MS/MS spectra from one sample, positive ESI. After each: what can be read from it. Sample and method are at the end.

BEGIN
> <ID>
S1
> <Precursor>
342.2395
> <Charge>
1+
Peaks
59.0496|5%
70.0654|94% C4H8N+
72.0812|5% C4H10N+
84.0809|6% C5H10N+
85.0284|9%
86.0965|30% C5H12N+
87.0439|5%
89.0597|9%
96.0443|3%
98.0602|5% C5H8NO+
103.0390|3%
103.0753|3%
116.0701|5% C5H10NO2+
131.0702|6%
133.0862|4%
163.0756|4% C10H11O2+ (loss of C7H21N3O2)
183.1492|22% C10H19N2O+ (loss of C7H13NO3)
198.1125|7%
211.1440|15% C11H19N2O2+ (loss of C6H13NO2)
229.1546|100% C11H21N2O3+ (loss of C6H11NO)
230.1576|6%
342.2391|13% C17H32N3O4+ (precursor)
END
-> Level 2: diprotin A | C17H31N3O4 | [M+H]+ | CC(CC)C(NC(=O)C1CCCN1C(=O)C(N)C(C)CC)C(=O)O Stereochemistry is not determined. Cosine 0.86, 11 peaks. It comes off at 2.9 min.

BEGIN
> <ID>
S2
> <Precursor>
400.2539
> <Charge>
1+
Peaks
59.0495|11% C3H7O+
70.0655|13%
72.0811|3%
73.0286|16% C3H5O2+
73.0651|3%
84.0809|6%
86.0965|16%
87.0441|100% C4H7O2+
89.0597|90% C4H9O2+
103.0754|9% C5H11O2+
110.0711|3%
116.0709|6%
131.0702|31% C6H11O3+
133.0858|50%
144.1385|6%
175.0966|20% C8H15O4+
177.1119|10% C8H17O4+
188.0709|3%
293.1423|9%
304.1329|3%
312.1167|9%
400.2540|20% C17H38NO9+ (precursor)
END
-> Likely formula C17H34O9 ([M+NH4]+, ion C17H38NO9+). It comes off at 2.9 min.
Possible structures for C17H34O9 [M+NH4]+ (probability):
- COCCOCCOCCOCCOCCOCCOCCC(=O)OC, p=0.30
- none of these, p=0.70

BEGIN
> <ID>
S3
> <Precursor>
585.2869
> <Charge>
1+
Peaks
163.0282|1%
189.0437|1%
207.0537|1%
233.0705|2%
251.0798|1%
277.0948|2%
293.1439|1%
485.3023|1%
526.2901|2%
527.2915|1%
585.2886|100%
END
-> No confident match or formula. It comes off at 2.9 min.

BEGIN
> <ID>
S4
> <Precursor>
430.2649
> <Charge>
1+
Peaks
87.0441|100% C4H7O2+
89.0597|18% C4H9O2+
131.0703|2%
133.0859|10%
177.1121|3%
413.2385|2%
END
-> Likely formula C18H36O10 ([M+NH4]+, ion C18H40NO10+). It comes off at 2.9 min.
Possible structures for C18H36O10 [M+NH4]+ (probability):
- CC(=O)OCCOCCOCCOCCOCCOCCOCCOCCO (in silico), p=0.19
- OCCOCCOCCOC=COCCOCCOCCOCCOCCO, p=0.04
- none of these, p=0.77

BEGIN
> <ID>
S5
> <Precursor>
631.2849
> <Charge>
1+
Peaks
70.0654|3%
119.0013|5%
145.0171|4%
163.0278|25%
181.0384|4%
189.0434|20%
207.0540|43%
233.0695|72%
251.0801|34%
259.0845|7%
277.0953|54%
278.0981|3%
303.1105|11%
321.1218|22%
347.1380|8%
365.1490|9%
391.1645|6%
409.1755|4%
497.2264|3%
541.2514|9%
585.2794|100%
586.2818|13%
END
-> No confident match or formula. It comes off at 3.0 min.

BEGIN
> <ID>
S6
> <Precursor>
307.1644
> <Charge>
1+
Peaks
87.0441|2%
89.0597|4%
124.0756|3%
126.0912|5% C7H12NO+ (loss of C9H11NO3)
136.0757|12% C8H10NO+ (loss of C8H13NO3)
138.0913|25% C8H12NO+ (loss of C8H11NO3)
146.0412|2%
152.0706|15% C8H10NO2+ (loss of C8H13NO2)
164.0706|100% C9H10NO2+ (loss of C7H13NO2)
165.0742|4%
170.0811|4% C8H12NO3+ (loss of C8H11NO)
181.0620|2%
182.0811|23% C9H12NO3+ (loss of C7H11NO)
203.0751|3%
289.1546|2%
307.1631|3% C16H23N2O4+ (precursor)
END
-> Composition C16H23N2O4+; not identified further. It comes off at 3.0 min.

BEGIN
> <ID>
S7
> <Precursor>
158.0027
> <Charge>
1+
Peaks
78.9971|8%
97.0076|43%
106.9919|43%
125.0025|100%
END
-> Unknown. It comes off at 3.0 min.

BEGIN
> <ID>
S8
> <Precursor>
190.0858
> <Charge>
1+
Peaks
56.9652|7%
84.9597|17%
91.0542|8% C7H7+ (loss of C4H5NO2)
95.0492|6% C6H7O+ (loss of C5H5NO)
98.9750|3%
102.9703|3%
107.0854|10% C8H11+ (loss of C3HNO2)
117.0699|3% C9H9+ (loss of C2H3NO2)
121.0648|54% C8H9O+ (loss of C3H3NO)
134.0963|13% C9H12N+ (loss of C2O2)
135.0804|11% C9H11O+ (loss of C2HNO)
144.0440|3% C9H6NO+ (loss of C2H6O)
145.0649|3% C10H9O+ (loss of CH3NO)
147.0678|14% C9H9NO+•
161.0118|3%
161.9578|3%
162.0549|4% C9H8NO2+ (loss of C2H4)
162.0914|62% C10H12NO+ (loss of CO)
175.0630|4%
175.9554|10%
184.9607|4%
190.0862|100% C11H12NO2+ (precursor)
END
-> Composition C11H12NO2+; not identified further. It comes off at 3.0 min.

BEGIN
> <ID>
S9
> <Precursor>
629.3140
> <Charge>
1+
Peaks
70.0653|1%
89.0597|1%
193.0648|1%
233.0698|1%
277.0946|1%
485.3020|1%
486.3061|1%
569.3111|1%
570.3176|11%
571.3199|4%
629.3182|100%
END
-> No confident match or formula. It comes off at 3.0 min.

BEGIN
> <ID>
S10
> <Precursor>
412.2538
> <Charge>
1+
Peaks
70.0654|3%
73.0287|2%
84.0809|2%
86.0965|2%
87.0441|5% C4H7O2+
89.0597|21% C4H9O2+
95.0491|5% C6H7O+
103.0390|2%
113.0597|100% C6H9O2+
114.0632|3%
131.0699|3%
133.0858|9%
139.0754|4%
156.1384|2%
157.0861|4%
233.0697|2%
356.1434|22%
370.8818|3%
377.2175|2%
END
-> Likely formula C18H34O9 ([M+NH4]+, ion C18H38NO9+). It comes off at 3.1 min.
Possible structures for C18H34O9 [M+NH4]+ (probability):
- C=C(C)C(=O)OCCOCCOCCOCCOCCOCCOCCO, p=0.24
- C#COCCOCCOCCOCCOCCOCCOCCOCCO, p=0.05
- none of these, p=0.71

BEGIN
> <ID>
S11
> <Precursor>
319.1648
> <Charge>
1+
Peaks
73.0287|8% C3H5O2+
89.0597|21%
120.0809|8% C8H10N+ (loss of C9H13NO4)
124.0754|8% C7H10NO+ (loss of C10H13NO3)
133.0859|9%
136.0619|10%
148.0618|10%
162.0913|7% C10H12NO+ (loss of C7H11NO3)
164.0707|11% C9H10NO2+ (loss of C8H13NO2)
204.1244|18%
246.1359|20% C14H18N2O2+•
247.1436|15% C14H19N2O2+ (loss of C3H4O2)
256.1326|8% C16H18NO2+ (loss of CH5NO2)
257.1646|96% C16H21N2O+ (loss of CH2O3)
258.1688|8%
283.1433|26% C17H19N2O2+ (loss of 2 H2O)
297.1002|18%
301.1181|8%
301.1537|100% C17H21N2O3+ (loss of H2O)
302.1620|8%
315.1108|16%
319.1650|91% C17H23N2O4+ (precursor)
END
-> Likely formula C17H22N2O4 ([M+H]+, ion C17H23N2O4+). It comes off at 3.2 min.

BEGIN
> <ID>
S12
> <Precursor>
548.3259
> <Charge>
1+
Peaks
59.0496|10% C3H7O+
73.0650|2%
87.0442|28% C4H7O2+
89.0598|100% C4H9O2+
90.0631|6%
103.0390|2%
103.0754|2%
107.0703|3%
117.0546|34% C5H9O3+
131.0704|5% C6H11O3+
133.0859|52%
134.0892|4%
161.0811|4%
175.0963|2%
177.1122|10% C8H17O4+
359.0916|3%
359.1822|3%
360.0959|3%
443.1409|5%
447.3460|3%
461.1542|2%
END
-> Likely formula C23H46O13 ([M+NH4]+, ion C23H50NO13+). Likely class: Carboxylic acids and derivatives. It comes off at 3.2 min.
Possible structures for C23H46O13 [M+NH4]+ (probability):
- O=C(O)CCOCCOCCOCCOCCOCCOCCOCCOCCOCCOCCO, p=0.20
- COC(=O)COCCOCCOCCOCCOCCOCCOCCOCCOCCOCCO, p=0.12
- O=COCCOCCOCCOCCOCCOCCOCCOCCOCCOCCOCCO (in silico), p=0.11
- none of these, p=0.57

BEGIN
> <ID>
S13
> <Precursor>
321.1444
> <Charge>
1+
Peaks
140.0706|2%
164.0704|2%
212.1074|2%
215.0817|2%
229.0973|2%
229.1333|2%
239.0589|4%
243.1126|21% C14H15N2O2+ (loss of C2H6O3)
257.1281|17% C15H17N2O2+ (loss of CH2O2 + H2O)
258.1119|29% C15H16NO3+ (loss of CH5NO2)
259.1153|3%
285.1228|100% C16H17N2O3+ (loss of 2 H2O)
286.1302|7%
303.1332|18% C16H19N2O4+ (loss of H2O)
304.1148|7%
END
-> Likely formula C16H20N2O5 ([M+H]+, ion C16H21N2O5+). It comes off at 3.2 min.

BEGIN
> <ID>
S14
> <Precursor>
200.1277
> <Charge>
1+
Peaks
56.9652|6%
72.0810|8% C4H10N+ (loss of C6H8O3)
81.0700|2%
84.9597|3%
95.0855|6% C7H11+ (loss of C3H7NO3)
96.0807|14% C6H10N+ (loss of C4H8O3)
101.0595|3%
106.9919|3%
112.1120|31% C7H14N+ (loss of C3H4O3)
114.0914|3%
125.0024|7%
128.9508|3%
136.1119|8% C9H14N+ (loss of CH2O2 + H2O)
142.0860|3%
154.1226|100% C9H16NO+ (loss of CH2O2)
155.1263|4%
158.1176|21% C8H16NO2+ (loss of C2H2O)
174.0491|2%
176.9806|22%
188.0466|3%
194.9912|4%
200.1279|55% C10H18NO3+ (precursor)
END
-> Likely formula C10H17NO3 ([M+H]+, ion C10H18NO3+). It comes off at 3.2 min.
Possible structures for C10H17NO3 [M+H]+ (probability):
- 3-methyl-2-[[(Z)-4-oxopent-2-en-2-yl]amino]butanoic acid, CC(=O)C=C(C)NC(C(=O)O)C(C)C, p=0.45
- none of these, p=0.55

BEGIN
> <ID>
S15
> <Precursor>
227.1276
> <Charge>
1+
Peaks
55.0183|11% C3H3O+ (loss of C9H16O3)
69.0702|10% C5H9+ (loss of C7H10O4)
81.0700|9% C6H9+ (loss of C6H10O4)
85.0648|11% C5H9O+ (loss of C7H10O3)
93.0699|7% C7H9+ (loss of C5H10O4)
95.0855|12% C7H11+ (loss of C5H8O4)
97.0647|15% C6H9O+ (loss of C6H10O3)
99.0440|6% C5H7O2+ (loss of C7H12O2)
105.0698|8% C8H9+ (loss of C4H10O4)
107.0855|33% C8H11+ (loss of C4H8O4)
113.0596|5% C6H9O2+ (loss of C6H10O2)
121.1011|9% C9H13+ (loss of C3H6O4)
123.0804|11% C8H11O+ (loss of C4H8O3)
135.1167|7% C10H15+ (loss of C2H4O4)
145.1011|7% C11H13+ (loss of CH6O4)
151.0753|14% C9H11O2+ (loss of C3H8O2)
163.1117|25% C11H15O+ (loss of CH2O2 + H2O)
167.1067|9% C10H15O2+ (loss of C2H4O2)
169.0859|100% C9H13O3+ (loss of C3H6O)
181.1222|10% C11H17O2+ (loss of CH2O2)
191.1065|7% C12H15O2+ (loss of 2 H2O)
223.0758|10%
END
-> Composition C12H19O4+; not identified further. It comes off at 3.3 min.

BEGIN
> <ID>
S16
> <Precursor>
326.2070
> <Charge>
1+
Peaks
57.0340|2%
59.0496|37% C3H7O+
69.0702|2%
83.0605|3% C4H7N2+
86.0965|2%
89.0597|18%
93.0448|2%
95.0604|13% C5H7N2+
110.0713|37% C5H8N3+
112.0869|3%
117.0910|12% C6H13O2+
133.0859|9%
156.0769|4% C6H10N3O2+ (loss of C10H18O2)
175.1331|3% C9H19O3+ (loss of C7H9N3O)
253.1904|2%
257.0693|3%
265.1904|6% C15H25N2O2+ (loss of CH3NO2)
280.2015|74% C15H26N3O2+ (loss of CH2O2)
281.2086|6%
282.2172|3% C15H28N3O2+ (loss of CO2)
309.2265|3%
326.2071|100% C16H28N3O4+ (precursor)
END
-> Likely formula C16H27N3O4 ([M+H]+, ion C16H28N3O4+). It comes off at 3.4 min.
Possible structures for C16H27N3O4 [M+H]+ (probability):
- O=C(CCCCCCCCCO)NC(Cc1cnc[nH]1)C(=O)O (in silico), p=0.19
- CCCCCCCCC(O)C(=O)NC(Cc1cnc[nH]1)C(=O)O (in silico), p=0.03
- none of these, p=0.78

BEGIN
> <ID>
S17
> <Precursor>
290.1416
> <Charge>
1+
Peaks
56.9652|3%
81.0700|4%
86.0059|5% C3H4NS+
107.0855|4%
109.1011|5% C8H13+ (loss of C5H11NO4S)
124.0756|2%
126.1275|2%
132.0113|29% C4H6NO2S+ (loss of C9H18O2)
141.0735|2%
157.1047|9% C9H17S+ (loss of C4H7NO4)
184.1154|27% C10H18NS+ (loss of C3H6O4)
187.0786|15% C9H15O2S+ (loss of C4H9NO2)
226.1261|13% C12H20NOS+ (loss of CH2O2 + H2O)
230.1209|100% C11H20NO2S+ (loss of C2H4O2)
231.1243|6%
239.0584|4%
244.1364|64% C12H22NO2S+ (loss of CH2O2)
245.1396|4%
249.0436|2%
267.0540|5%
272.1306|3%
290.1415|55% C13H24NO4S+ (precursor)
END
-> Likely formula C13H23NO4S ([M+H]+, ion C13H24NO4S+). It comes off at 3.4 min.

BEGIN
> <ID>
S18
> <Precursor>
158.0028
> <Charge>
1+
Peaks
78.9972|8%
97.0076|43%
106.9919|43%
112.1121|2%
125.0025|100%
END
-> No annotation. It comes off at 3.6 min.

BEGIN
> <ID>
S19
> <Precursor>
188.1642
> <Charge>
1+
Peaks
55.0547|2%
56.9652|6%
69.0702|8% C5H9+ (loss of C5H13NO2)
83.0856|5% C6H11+ (loss of C4H11NO2)
94.0651|4%
108.0809|2%
110.0600|3%
124.0756|2%
125.0835|7%
142.0687|3%
142.1230|3%
142.1590|100% C9H20N+ (loss of CH2O2)
143.1625|5%
146.0812|3%
148.0756|18%
153.0623|3%
162.0676|11%
165.0620|3%
166.0862|3%
174.0674|20%
183.0727|28%
188.1642|3% C10H22NO2+ (precursor)
END
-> Likely formula C10H21NO2 ([M+H]+, ion C10H22NO2+). It comes off at 3.6 min.
Possible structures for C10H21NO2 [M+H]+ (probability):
- 2-Aminodecanoic acid, CCCCCCCCC(N)C(=O)O, p=0.10
- none of these, p=0.90

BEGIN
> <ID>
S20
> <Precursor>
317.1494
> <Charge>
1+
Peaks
83.0493|4% C5H7O+
124.0759|4%
134.0599|5% C8H8NO+ (loss of C9H13NO3)
152.0706|8% C8H10NO2+ (loss of C9H11NO2)
174.0914|4% C11H12NO+ (loss of C6H9NO3)
188.1068|3%
201.1388|3%
229.1336|100% C14H17N2O+ (loss of C3H4O3)
230.1369|7%
243.1492|5% C15H19N2O+ (loss of C2H2O3)
253.1337|2%
255.1489|12% C16H19N2O+ (loss of CH2O3)
257.1283|44% C15H17N2O2+ (loss of C2H4O2)
258.1316|3%
261.1594|3%
271.1439|41% C16H19N2O2+ (loss of CH2O2)
272.1499|3%
289.1542|54% C16H21N2O3+ (loss of CO)
290.1573|4%
299.1383|29% C17H19N2O3+ (loss of H2O)
300.1404|3%
317.1490|8% C17H21N2O4+ (precursor)
END
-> Likely formula C17H20N2O4 ([M+H]+, ion C17H21N2O4+). It comes off at 3.6 min.
Possible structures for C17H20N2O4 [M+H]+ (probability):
- CCC1=C(C)C(=O)NC1=Cc1[nH]c(C=O)c(CCC(=O)O)c1C (in silico), p=0.11
- CCC1=C(C)C(=Cc2[nH]c(C=O)c(CCC(=O)O)c2C)NC1=O (in silico), p=0.05
- none of these, p=0.84

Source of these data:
Organism or sample type: Homo sapiens
Acquired on: Q Exactive
Study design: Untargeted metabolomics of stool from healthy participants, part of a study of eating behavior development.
Method: C18 RP-UHPLC, Q Exactive, positive mode
Clinical group: healthy
Material: stool
Extract: ethanol-water (9:1)
Data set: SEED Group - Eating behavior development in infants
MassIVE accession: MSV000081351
